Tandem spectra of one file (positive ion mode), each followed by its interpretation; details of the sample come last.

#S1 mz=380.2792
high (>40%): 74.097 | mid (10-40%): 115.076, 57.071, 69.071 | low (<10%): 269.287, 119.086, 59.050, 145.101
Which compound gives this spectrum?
Ion formula C22H38NO4+; adduct and structure open. Eluted at 7.2 min.
Fragment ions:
- 57.071 C4H9+
- 59.050 C3H7O+
- 69.071 C5H9+
- 74.097 C4H12N+
- 115.076 C6H11O2+
- 119.086 C9H11+
- 145.101 C11H13+

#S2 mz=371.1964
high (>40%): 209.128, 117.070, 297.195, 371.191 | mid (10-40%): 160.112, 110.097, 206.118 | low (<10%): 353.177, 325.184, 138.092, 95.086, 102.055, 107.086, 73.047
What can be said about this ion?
Ion formula C21H27N2O4+; adduct and structure open. Eluted at 6.9 min.
Ranked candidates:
- CC(NC(CCc1ccccc1)C(=O)O)C(=O)N1C(C(=O)O)CC2CCCC21 as [M+H-H2O]+: 0.30
- CC1C(=O)N2C(CC3CCCC32)C(=O)N1C(CCc1ccccc1)C(=O)O as [M+H]+: 0.18
- zabiciprilat, CC(NC(CCc1ccccc1)C(=O)O)C(=O)N1C2CCC(CC2)C1C(=O)O as [M+H-H2O]+: 0.04
- other: 0.48
Fragment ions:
- 95.086 C7H11+
- 102.055 C4H8NO2+
- 107.086 C8H11+
- 110.097 C7H12N+
- 117.070 C9H9+
- 138.092 C8H12NO+
- 160.112 C11H14N+
- 206.118 C12H16NO2+
- 209.128 C11H17N2O2+
- 297.195 C19H25N2O+ loss of C2H2O3

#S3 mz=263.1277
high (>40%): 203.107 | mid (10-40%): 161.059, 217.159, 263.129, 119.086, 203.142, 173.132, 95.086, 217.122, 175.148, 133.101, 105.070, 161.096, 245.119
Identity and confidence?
Ion formula C15H19O4+; adduct and structure open. Eluted at 7.0 min.
Fragment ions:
- 95.086 C7H11+
- 105.070 C8H9+
- 119.086 C9H11+
- 133.101 C10H13+
- 161.059 C10H9O2+
- 161.096 C11H13O+
- 173.132 C13H17+ loss of C2H2O4
- 175.148 C13H19+ loss of C2O4
- 203.107 C13H15O2+ loss of C2H4O2
- 217.122 C14H17O2+ loss of CH2O2
- 263.129 precursor

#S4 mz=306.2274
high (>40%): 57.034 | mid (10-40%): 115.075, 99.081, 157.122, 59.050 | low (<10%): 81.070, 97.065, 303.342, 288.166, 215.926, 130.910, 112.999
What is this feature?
Ion C15H32NO5+, likely [M+NH4]+ of C15H28O5; structure open. Eluted at 6.9 min.
Fragment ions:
- 57.034 C3H5O+
- 59.050 C3H7O+
- 81.070 C6H9+
- 97.065 C6H9O+
- 99.081 C6H11O+
- 115.075 C6H11O2+
- 157.122 C9H17O2+

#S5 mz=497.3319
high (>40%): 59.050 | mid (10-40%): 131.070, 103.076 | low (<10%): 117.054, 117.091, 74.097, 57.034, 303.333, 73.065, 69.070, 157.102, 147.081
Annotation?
Ion formula C24H49O10+; adduct and structure open. Eluted at 7.1 min.
Fragment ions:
- 59.050 C3H7O+
- 103.076 C5H11O2+
- 117.054 C5H9O3+
- 117.091 C6H13O2+
- 131.070 C6H11O3+

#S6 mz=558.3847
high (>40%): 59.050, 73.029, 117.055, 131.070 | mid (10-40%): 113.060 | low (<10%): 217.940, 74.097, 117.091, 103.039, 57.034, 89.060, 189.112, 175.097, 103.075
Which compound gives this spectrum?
Ion C26H56NO11+, likely [M+NH4]+ of C26H52O11; structure open. Eluted at 6.9 min.
Fragment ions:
- 57.034 C3H5O+
- 59.050 C3H7O+
- 73.029 C3H5O2+
- 89.060 C4H9O2+
- 103.039 C4H7O3+
- 113.060 C6H9O2+
- 117.055 C5H9O3+
- 117.091 C6H13O2+
- 131.070 C6H11O3+

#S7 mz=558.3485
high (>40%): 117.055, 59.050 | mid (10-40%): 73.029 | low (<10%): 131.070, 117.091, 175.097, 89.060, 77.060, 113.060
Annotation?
Ion C25H52NO12+, likely [M+NH4]+ of C25H48O12; structure open. Eluted at 7.0 min.
Fragment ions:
- 59.050 C3H7O+
- 73.029 C3H5O2+
- 117.055 C5H9O3+
- 117.091 C6H13O2+
- 131.070 C6H11O3+

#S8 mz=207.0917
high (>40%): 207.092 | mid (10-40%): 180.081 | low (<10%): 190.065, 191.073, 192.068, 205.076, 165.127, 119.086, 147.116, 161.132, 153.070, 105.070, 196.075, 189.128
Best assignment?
Ion formula C14H11N2+; adduct and structure open. Eluted at 7.0 min.
Fragment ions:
- 153.070 C12H9+ loss of C2H2N2
- 180.081 C13H10N+ loss of HCN
- 190.065 C14H8N+ loss of NH3
- 191.073 C14H9N+•
- 192.068 C13H8N2+•
- 207.092 precursor

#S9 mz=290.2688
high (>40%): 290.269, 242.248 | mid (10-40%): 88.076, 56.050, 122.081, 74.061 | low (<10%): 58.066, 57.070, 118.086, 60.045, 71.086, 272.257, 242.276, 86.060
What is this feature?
Ion C16H36NO3+, likely [M+H]+ of C16H35NO3; structure open. Likely class: Organonitrogen compounds. Eluted at 7.1 min.
Ranked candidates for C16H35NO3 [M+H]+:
- N,N-bis(2-hydroxyethyl)dodecan-1-amine oxide, CCCCCCCCCCCC[N+]([O-])(CCO)CCO: 0.49
- other: 0.51
Fragment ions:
- 56.050 C3H6N+
- 57.070 C4H9+
- 58.066 C3H8N+
- 60.045 C2H6NO+
- 71.086 C5H11+
- 74.061 C3H8NO+
- 86.060 C4H8NO+
- 88.076 C4H10NO+
- 118.086 C5H12NO2+
- 122.081 C4H12NO3+
- 242.248 C15H32NO+ loss of CH4O2
- 290.269 precursor

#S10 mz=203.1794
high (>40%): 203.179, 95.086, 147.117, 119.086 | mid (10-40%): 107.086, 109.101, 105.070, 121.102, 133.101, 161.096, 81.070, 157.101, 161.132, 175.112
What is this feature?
Ion formula C15H23+; adduct and structure open. Eluted at 7.1 min.
Fragment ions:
- 81.070 C6H9+
- 95.086 C7H11+
- 105.070 C8H9+ loss of C7H14
- 107.086 C8H11+ loss of C7H12
- 109.101 C8H13+ loss of C7H10
- 119.086 C9H11+ loss of C6H12
- 121.102 C9H13+ loss of C6H10
- 133.101 C10H13+ loss of C5H10
- 147.117 C11H15+ loss of C4H8
- 161.132 C12H17+ loss of C3H6
- 203.179 precursor

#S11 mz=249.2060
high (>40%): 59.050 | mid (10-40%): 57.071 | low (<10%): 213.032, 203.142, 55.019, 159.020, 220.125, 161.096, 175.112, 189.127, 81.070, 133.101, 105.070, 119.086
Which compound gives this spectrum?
Ion C13H29O4+, likely [M+H]+ of C13H28O4; structure open. Likely class: Organooxygen compounds. Eluted at 7.2 min.
Fragment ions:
- 55.019 C3H3O+
- 57.071 C4H9+
- 59.050 C3H7O+

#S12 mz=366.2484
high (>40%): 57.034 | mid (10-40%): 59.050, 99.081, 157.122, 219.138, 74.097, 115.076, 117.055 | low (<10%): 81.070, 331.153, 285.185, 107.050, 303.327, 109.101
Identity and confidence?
Ion C17H36NO7+, likely [M+NH4]+ of C17H32O7; structure open. Eluted at 7.1 min.
Fragment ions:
- 57.034 C3H5O+
- 59.050 C3H7O+
- 81.070 C6H9+
- 99.081 C6H11O+
- 107.050 C7H7O+
- 115.076 C6H11O2+
- 117.055 C5H9O3+
- 157.122 C9H17O2+
- 219.138 C14H19O2+

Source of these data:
Source given for the study: environmental samples
Mass spectrometer: Q Exactive HF
Preparation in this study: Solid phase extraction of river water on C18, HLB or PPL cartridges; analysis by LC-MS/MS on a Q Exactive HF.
Sample: material: river water dissolved organic matter; extract: PPL solid phase extraction
Dataset: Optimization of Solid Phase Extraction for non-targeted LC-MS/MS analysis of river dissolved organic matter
